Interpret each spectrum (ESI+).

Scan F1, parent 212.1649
79.0543:5 = C6H7+
81.0699:20 = C6H9+
83.0856:21 = C6H11+
88.9526:23
89.0597:6
93.0698:18 = C7H9+
95.0854:9 = C7H11+
97.0648:9 = C6H9O+
100.0757:7 = C5H10NO+
107.0856:17 = C8H11+
109.1011:6 = C8H13+
111.0804:9 = C7H11O+
114.0910:6 = C6H12NO+ (loss of C6H10O)
121.1011:13 = C9H13+ (loss of C3H9NO2)
135.1161:5 = C10H15+ (loss of C2H7NO2)
147.9895:10
149.1324:51 = C11H17+ (loss of CH5NO2)
159.1166:6 = C12H15+ (loss of 2 H2O + NH3)
166.1589:63 = C11H20N+ (loss of CH2O2)
167.1427:16 = C11H19O+ (loss of CH3NO)
184.1697:11 = C11H22NO+ (loss of CO)
212.1642:100 = C12H22NO2+ (precursor)
-> The ion is C12H22NO2+. Observed at 3.4 min.
Chance of each structure: azacyclotridecane-2,13-dione, O=C1CCCCCCCCCCC(=O)N1 as [M+H]+, p=16% | 12-amino-12-oxododecanoic acid, NC(=O)CCCCCCCCCCC(=O)O as [M+H-H2O]+ (in silico), p=9% | other, p=75%

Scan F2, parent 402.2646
81.0706:5 = C6H9+
83.0857:10 = C6H11+
95.0855:14 = C7H11+
109.1015:7 = C8H13+
135.1167:5 = C10H15+
149.1329:11 = C11H17+
161.1324:21 = C12H17+
163.1483:13 = C12H19+
191.1059:6 = C12H15O2+
194.8463:6
255.2101:8 = C19H27+
349.2161:6 = C24H29O2+ (loss of 2 H2O + NH3)
367.2264:16 = C24H31O3+ (loss of H2O + NH3)
385.2382:35 = C24H33O4+ (loss of NH3)
402.2639:100 = C24H36NO4+ (precursor)
-> The ion is C24H36NO4+. Class: Steroids and steroid derivatives. Observed at 3.4 min.

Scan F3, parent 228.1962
81.0701:43 = C6H9+
83.0857:38 = C6H11+
90.9768:9
93.0698:13 = C7H9+
95.0856:100 = C7H11+
97.0649:8 = C6H9O+
97.1013:30 = C7H13+
107.0856:6 = C8H11+
109.1013:66 = C8H13+
111.0804:10 = C7H11O+
119.0857:16 = C9H11+
123.1167:9 = C9H15+
133.1012:24 = C10H13+ (loss of C3H13NO2)
135.1167:6 = C10H15+ (loss of C3H11NO2)
137.0961:8
147.1166:14 = C11H15+ (loss of C2H11NO2)
149.1327:7 = C11H17+ (loss of C2H9NO2)
151.1484:13 = C11H19+ (loss of C2H7NO2)
175.1481:72 = C13H19+ (loss of 2 H2O + NH3)
193.1589:33 = C13H21O+ (loss of H2O + NH3)
211.1699:10 = C13H23O2+ (loss of NH3)
228.1960:18 = C13H26NO2+ (precursor)
-> The ion is C13H26NO2+. Class: Fatty Acyls. Observed at 3.9 min.

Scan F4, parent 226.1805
81.0701:21 = C6H9+
83.0856:16 = C6H11+
84.9598:16
93.0698:8 = C7H9+
95.0856:15 = C7H11+
97.0647:5 = C6H9O+
97.1012:13 = C7H13+
107.0855:15 = C8H11+
111.0804:6 = C7H11O+
114.0913:6 = C6H12NO+
121.1011:13 = C9H13+
124.1119:7 = C8H14N+
138.1275:5 = C9H16N+ (loss of C4H8O2)
143.9969:9
162.0074:24
163.1481:25 = C12H19+ (loss of CH5NO2)
173.1330:7 = C13H17+ (loss of 2 H2O + NH3)
180.1746:64 = C12H22N+ (loss of CH2O2)
181.1586:9 = C12H21O+ (loss of CH3NO)
198.1852:9 = C12H24NO+ (loss of CO)
208.1691:7 = C13H22NO+ (loss of H2O)
226.1801:100 = C13H24NO2+ (precursor)
-> The ion is C13H24NO2+. Observed at 3.6 min.
Chance of each structure: 13-amino-13-oxotridecanoic acid, NC(=O)CCCCCCCCCCCC(=O)O as [M+H-H2O]+ (in silico), p=7% | 12-cyanododecanoic acid, N#CCCCCCCCCCCCC(=O)O as [M+H]+, p=4% | other, p=89%

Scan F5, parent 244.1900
81.0701:6 = C6H9+
83.0857:7 = C6H11+
95.0856:5 = C7H11+
97.0649:2
97.1012:4 = C7H13+
107.0854:5 = C8H11+
107.9669:3
121.1011:4 = C9H13+
163.1481:13 = C12H19+ (loss of CH7NO3)
173.1326:5 = C13H17+ (loss of H9NO3)
180.1747:23 = C12H22N+ (loss of CH2O2 + H2O)
181.1588:5 = C12H21O+ (loss of CH5NO2)
198.1853:5 = C12H24NO+ (loss of CH2O2)
208.1695:5 = C13H22NO+ (loss of 2 H2O)
226.1803:100 = C13H24NO2+ (loss of H2O)
227.1649:2
-> Likely formula C13H25NO3 ([M+H]+, ion C13H26NO3+). Class: Fatty Acyls. Observed at 3.6 min.
Chance of each structure for C13H25NO3 [M+H]+: 13-amino-13-oxotridecanoic acid, NC(=O)CCCCCCCCCCCC(=O)O (in silico), p=21% | other, p=79%

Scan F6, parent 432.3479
81.0702:11 = C6H9+
93.0700:12 = C7H9+
95.0856:20 = C7H11+
107.0855:12 = C8H11+
109.1013:7 = C8H13+
121.1012:10 = C9H13+
123.1165:4
133.1013:4
135.1168:12 = C10H15+
147.1168:15 = C11H15+
149.1326:12 = C11H17+
161.1327:19 = C12H17+
163.1481:10 = C12H19+
175.1483:17 = C13H19+
189.1637:5 = C14H21+
201.1633:5 = C15H21+
215.1794:4
255.2107:13 = C19H27+
257.2265:100 = C19H29+
351.3047:4 = C26H39+ (loss of CH7NO3)
397.3108:10 = C27H41O2+ (loss of H2O + NH3)
432.3475:56 = C27H46NO3+ (precursor)
-> The ion is C27H46NO3+. Observed at 3.8 min.

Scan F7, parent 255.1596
83.0857:2
95.0856:5 = C7H11+
109.1013:14 = C8H13+
111.0807:2
123.1170:2
125.0960:4 = C8H13O+
135.0806:3
137.0965:5 = C9H13O+
139.0753:13 = C8H11O2+
149.1327:9 = C11H17+
151.1483:10 = C11H19+
167.1430:7 = C11H19O+ (loss of C3H4O3)
175.1482:3
191.1430:3
193.1587:4
195.1381:100 = C12H19O2+ (loss of C2H4O2)
199.0969:2
255.1597:11 = C14H23O4+ (precursor)
-> Likely formula C14H22O4 ([M+H]+, ion C14H23O4+). Observed at 3.9 min.

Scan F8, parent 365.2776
90.9049:2
126.0526:43 = C4H9NNaO2+
140.1433:13 = C9H18N+
182.8465:2
206.9293:3
240.2326:29 = C15H30NO+
262.2142:40 = C15H29NNaO+
282.9041:3
307.2719:56 = C17H36N2NaO+ (loss of C2H2O2)
321.6608:3
328.7868:3
365.2773:100 = C19H38N2NaO3+ (precursor)
-> [M+Na]+ of C19H38N2O3: Lauramidopropyl betaine, CCCCCCCCCCCC(=O)NCCC[N+](C)(C)CC(=O)[O-], or an isomer much like it. Class: Carboxylic acids and derivatives. Observed at 4.0 min.
Chance of each structure for C19H38N2O3 [M+Na]+: Lauramidopropyl betaine, CCCCCCCCCCCC(=O)NCCC[N+](C)(C)CC(=O)[O-], p=93% | other, p=7%

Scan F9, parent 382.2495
91.0540:4
120.0808:5 = C8H10N+
176.1071:100 = C11H14NO+
190.1226:10 = C12H16NO+
365.2227:3
382.2489:85 = C23H32N3O2+ (precursor)
-> Best formula C23H31N3O2 as [M+H]+; not identified further. Observed at 3.0 min.

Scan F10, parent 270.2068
79.0547:2
83.0856:5 = C6H11+
97.1012:3
98.0964:4 = C6H12N+
100.1120:13 = C6H14N+
105.0335:11 = C7H5O+
107.0856:4
117.0910:4
124.1122:12 = C8H14N+
125.0958:4
140.0682:5
152.1071:24 = C9H14NO+
153.0909:2
163.0755:34
170.1176:100 = C9H16NO2+
207.1383:3
239.1285:3
252.1960:42 = C15H26NO2+ (loss of H2O)
253.1437:5
270.2068:10 = C15H28NO3+ (precursor)
-> Likely formula C15H27NO3 ([M+H]+, ion C15H28NO3+). Observed at 3.6 min.

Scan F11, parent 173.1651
100.0757:5 = C5H10NO+ (loss of C4H11N)
117.1022:20 = C5H13N2O+ (loss of C4H8)
130.1590:97 = C8H20N+ (loss of HNCO)
150.0140:2
156.1383:15 = C9H18NO+ (loss of NH3)
173.1648:100 = C9H21N2O+ (precursor)
-> Likely formula C9H20N2O ([M+H]+, ion C9H21N2O+). Class: Organic carbonic acids and derivatives. Observed at 3.5 min.
Chance of each structure for C9H20N2O [M+H]+: 1,1-dibutylurea, CCCCN(CCCC)C(N)=O, p=46% | other, p=54%

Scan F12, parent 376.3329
208.1688:2
288.2321:100 = C19H30NO+ (loss of C4H12N2)
305.2584:11 = C19H33N2O+ (loss of C4H9N)
359.3058:33 = C23H39N2O+ (loss of NH3)
376.3320:73 = C23H42N3O+ (precursor)
-> Likely formula C23H41N3O ([M+H]+, ion C23H42N3O+). Observed at 3.5 min.
Chance of each structure for C23H41N3O [M+H]+: NCCCCNCCCNC(=O)CCCC1CCC2C(C1)C1C3CCC3C21 (in silico), p=19% | NCCCCNCCCNC(=O)CCCCCCCCCc1ccccc1 (in silico), p=3% | other, p=78%

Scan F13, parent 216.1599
81.0701:3
93.0699:4 = C7H9+
95.0855:3
97.0650:4 = C6H9O+
100.0757:3
107.0854:5 = C8H11+
111.0802:2
111.1170:3
114.0912:2
121.1013:2
135.1168:21 = C10H15+ (loss of CH7NO3)
152.1434:19 = C10H18N+ (loss of CH2O2 + H2O)
153.1275:14 = C10H17O+ (loss of CH5NO2)
157.0255:4
163.1118:4
170.1538:9 = C10H20NO+ (loss of CH2O2)
180.1383:5 = C11H18NO+ (loss of 2 H2O)
181.1225:4 = C11H17O2+ (loss of H2O + NH3)
198.1488:100 = C11H20NO2+ (loss of H2O)
198.1852:6
199.1335:3
216.1572:6 = C11H22NO3+ (precursor)
-> Likely formula C11H21NO3 ([M+H]+, ion C11H22NO3+). Observed at 3.1 min.
Chance of each structure for C11H21NO3 [M+H]+: 11-amino-11-oxoundecanoic acid, NC(=O)CCCCCCCCCC(=O)O (in silico), p=19% | 11-amino-2-oxoundecanoic acid, NCCCCCCCCCC(=O)C(=O)O, p=3% | other, p=78%

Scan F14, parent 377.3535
79.0544:5 = C6H7+
81.0701:12 = C6H9+
84.0807:5 = C5H10N+
86.0964:4 = C5H12N+
89.1072:3 = C4H13N2+
91.0543:4 = C7H7+
93.0699:23 = C7H9+
95.0855:16 = C7H11+
105.0698:5 = C8H9+
107.0856:29 = C8H11+
109.1012:5 = C8H13+
119.0862:3 = C9H11+
121.1011:3 = C9H13+
133.1015:2 = C10H13+
135.1169:7 = C10H15+
138.1277:3 = C9H16N+
140.1432:20 = C9H18N+
147.1165:5 = C11H15+
157.1703:12 = C9H21N2+
306.2796:15 = C20H36NO+ (loss of C4H9N)
360.3262:6 = C24H42NO+ (loss of NH3)
377.3528:100 = C24H45N2O+ (precursor)
-> Likely formula C24H44N2O ([M+H]+, ion C24H45N2O+). Observed at 3.2 min.

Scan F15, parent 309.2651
79.0543:2 = C6H7+
81.0336:4 = C5H5O+
81.0700:2 = C6H9+
83.0492:1 = C5H7O+
93.0697:2 = C7H9+
95.0491:6 = C6H7O+
95.0853:2 = C7H11+
97.1013:4 = C7H13+
107.0853:3 = C8H11+
114.1026:25 = C5H12N3+
115.0866:9 = C5H11N2O+
119.0854:2 = C9H11+
131.1295:1 = C5H15N4+
133.1010:1 = C10H13+
140.1433:2 = C9H18N+
161.1321:3 = C12H17+
179.1431:23 = C12H19O+
249.2324:14 = C16H29N2+ (loss of CH4N2O)
250.2168:20 = C16H28NO+ (loss of CH5N3)
267.2434:2 = C16H31N2O+ (loss of CH2N2)
292.2380:22 = C17H30N3O+ (loss of NH3)
309.2648:100 = C17H33N4O+ (precursor)
-> Likely formula C17H32N4O ([M+H]+, ion C17H33N4O+). Observed at 4.0 min.

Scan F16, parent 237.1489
83.0491:1 = C5H7O+
90.9769:2
93.0700:2 = C7H9+
99.0444:3 = C5H7O2+
109.0648:3 = C7H9O+
121.0650:4 = C8H9O+
121.1008:2 = C9H13+
131.0853:2 = C10H11+
135.0803:3 = C9H11O+
137.0594:4 = C8H9O2+
139.0756:2 = C8H11O2+ (loss of C6H10O)
149.0954:2 = C10H13O+ (loss of C4H8O2)
151.0750:2 = C9H11O2+ (loss of C5H10O)
159.1168:25 = C12H15+ (loss of C2H6O3)
161.0957:2 = C11H13O+ (loss of C3H8O2)
161.8425:2
163.0756:7 = C10H11O2+ (loss of C4H10O)
173.1325:3 = C13H17+ (loss of CH2O2 + H2O)
177.1276:7 = C12H17O+ (loss of C2H4O2)
181.0859:13 = C10H13O3+ (loss of C4H8)
219.1377:5 = C14H19O2+ (loss of H2O)
237.1485:100 = C14H21O3+ (precursor)
-> The ion is C14H21O3+. Observed at 3.2 min.

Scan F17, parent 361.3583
79.0546:3 = C6H7+
81.0701:58 = C6H9+
84.0808:5 = C5H10N+
86.0965:4 = C5H12N+
89.1075:2
93.0696:3 = C7H9+
95.0855:14 = C7H11+
107.0855:4 = C8H11+
109.1014:3 = C8H13+
121.1010:5 = C9H13+
123.1167:2 = C9H15+
135.1162:2
137.1324:11 = C10H17+
138.1279:5 = C9H16N+
140.1433:22 = C9H18N+
149.1326:2
155.1534:2
157.1702:15 = C9H21N2+
290.2840:12 = C20H36N+ (loss of C4H9N)
293.2959:2
344.3311:5 = C24H42N+ (loss of NH3)
361.3578:100 = C24H45N2+ (precursor)
-> Likely formula C24H44N2 ([M+H]+, ion C24H45N2+). Observed at 4.0 min.
Chance of each structure for C24H44N2 [M+H]+: CC(C)=CCCC(C)=CCCC(C)=CCN(CC=C(C)C)CCCCN (in silico), p=21% | other, p=79%

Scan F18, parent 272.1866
109.1013:7 = C8H13+
137.0963:3
139.0755:5 = C8H11O2+
149.1325:4 = C11H17+
151.1483:5 = C11H19+
167.1431:4
193.1586:3
195.1380:100 = C12H19O2+ (loss of C2H7NO2)
255.1593:59 = C14H23O4+ (loss of NH3)
-> Likely formula C14H22O4 ([M+NH4]+, ion C14H26NO4+). Observed at 4.0 min.
Chance of each structure for C14H22O4 [M+NH4]+: CCC1(C(C)C)OC(=O)C(=C(C)OC(C)=O)C1C, p=17% | CC(C)(C)CC(C)(C)C1=CC(=O)OC1CC(=O)O, p=6% | CCC1(CC)OC(=O)C(=C(C)OC(C)=O)C1(C)C, p=5% | other, p=72%

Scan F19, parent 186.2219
84.9598:21
85.1013:100 = C6H13+
97.1019:2
98.9863:4
99.1167:12 = C7H15+ (loss of C5H13N)
102.9702:4
113.1325:4
116.9970:6
120.9805:2
135.0073:4
163.0025:8
186.2215:85 = C12H28N+ (precursor)
-> The ion is C12H28N+. Class: Organonitrogen compounds. Observed at 3.4 min.

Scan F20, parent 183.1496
83.0493:4 = C5H7O+
85.0649:9 = C5H9O+ (loss of C5H10N2)
90.9478:3
100.0757:55 = C5H10NO+ (loss of C5H9N)
113.9638:42
131.9743:18
141.9587:8
156.1384:100 = C9H18NO+ (loss of HCN)
159.9693:11
183.1492:14 = C10H19N2O+ (precursor)
-> Likely formula C10H18N2O ([M+H]+, ion C10H19N2O+). Observed at 3.0 min.

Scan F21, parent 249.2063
76.9512:5
84.9598:8
89.1246:6
97.1012:11 = C7H13+
115.1118:100 = C7H15O+
117.0909:47 = C6H13O2+
130.8595:7
143.9967:10
173.1538:50 = C10H21O2+ (loss of C3H8O2)
225.2159:7
-> Likely formula C13H28O4 ([M+H]+, ion C13H29O4+). Class: Organooxygen compounds. Observed at 3.8 min.
Chance of each structure for C13H28O4 [M+H]+: Tri(propylene glycol) butyl ether, CCCCOCC(C)OCC(C)OCC(C)O, p=30% | 2-[2-(2-butoxypropoxy)propoxy]propan-1-ol, CCCCOC(C)COC(C)COC(C)CO, p=8% | 1-[1-(2-butoxypropoxy)propan-2-yloxy]propan-2-ol, CCCCOC(C)COCC(C)OCC(C)O, p=4% | other, p=58%

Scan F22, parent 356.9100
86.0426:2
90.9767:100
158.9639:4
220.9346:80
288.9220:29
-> Unassigned. Observed at 3.3 min.

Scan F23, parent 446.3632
81.0701:12 = C6H9+
83.0857:6 = C6H11+
93.0699:10 = C7H9+
95.0856:13 = C7H11+
105.0697:5 = C8H9+
107.0856:13 = C8H11+
109.1012:13 = C8H13+
121.1014:7 = C9H13+
133.1012:4 = C10H13+
135.1168:13 = C10H15+
147.1169:14 = C11H15+
149.1325:12 = C11H17+
161.1325:17 = C12H17+
163.1482:7 = C12H19+
175.1480:17 = C13H19+
201.1635:6 = C15H21+
215.1799:4 = C16H23+
255.2113:11 = C19H27+
257.2265:100 = C19H29+
383.3316:4
411.3246:9 = C28H43O2+ (loss of H2O + NH3)
446.3632:52 = C28H48NO3+ (precursor)
-> The ion is C28H48NO3+. Class: Steroids and steroid derivatives. Observed at 4.0 min.

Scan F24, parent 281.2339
79.0544:1
81.0336:3
81.0700:1
83.0493:2
91.0543:1
93.0698:1
95.0491:6
97.0760:1
98.0600:1
105.0699:1
107.0855:1
109.0649:1
114.1026:22 = C5H12N3+
115.0866:9 = C5H11N2O+
131.1293:1
133.1011:3
151.1117:22 = C10H15O+
221.2012:13 = C14H25N2+ (loss of CH4N2O)
222.1853:19 = C14H24NO+ (loss of CH5N3)
239.2119:2 = C14H27N2O+ (loss of CH2N2)
264.2070:22 = C15H26N3O+ (loss of NH3)
281.2336:100 = C15H29N4O+ (precursor)
-> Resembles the [M+H]+ spectrum of a known compound (CCCCCCCCCC(=O)NCCCCN=C(N)N, m/z 285.2649); the precursor differs by -H4. Ion C15H29N4O+, neutral C15H28N4O. Likely change: four fewer hydrogens (two more double bonds or rings). The scaffold is a hypothesis. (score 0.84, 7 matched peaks). Observed at 3.6 min.

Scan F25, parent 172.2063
83.0858:3
85.0398:2
85.1013:100 = C6H13+ (loss of C5H13N)
99.1169:8 = C7H15+ (loss of C4H11N)
125.9608:2
130.9666:5
148.9772:10
162.8666:2
172.2061:27 = C11H26N+ (precursor)
-> The ion is C11H26N+. Class: Organonitrogen compounds. Observed at 3.2 min.

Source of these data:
Source: Tunicata
Acquired on: 6545 Q-TOF LC/MS
Preparation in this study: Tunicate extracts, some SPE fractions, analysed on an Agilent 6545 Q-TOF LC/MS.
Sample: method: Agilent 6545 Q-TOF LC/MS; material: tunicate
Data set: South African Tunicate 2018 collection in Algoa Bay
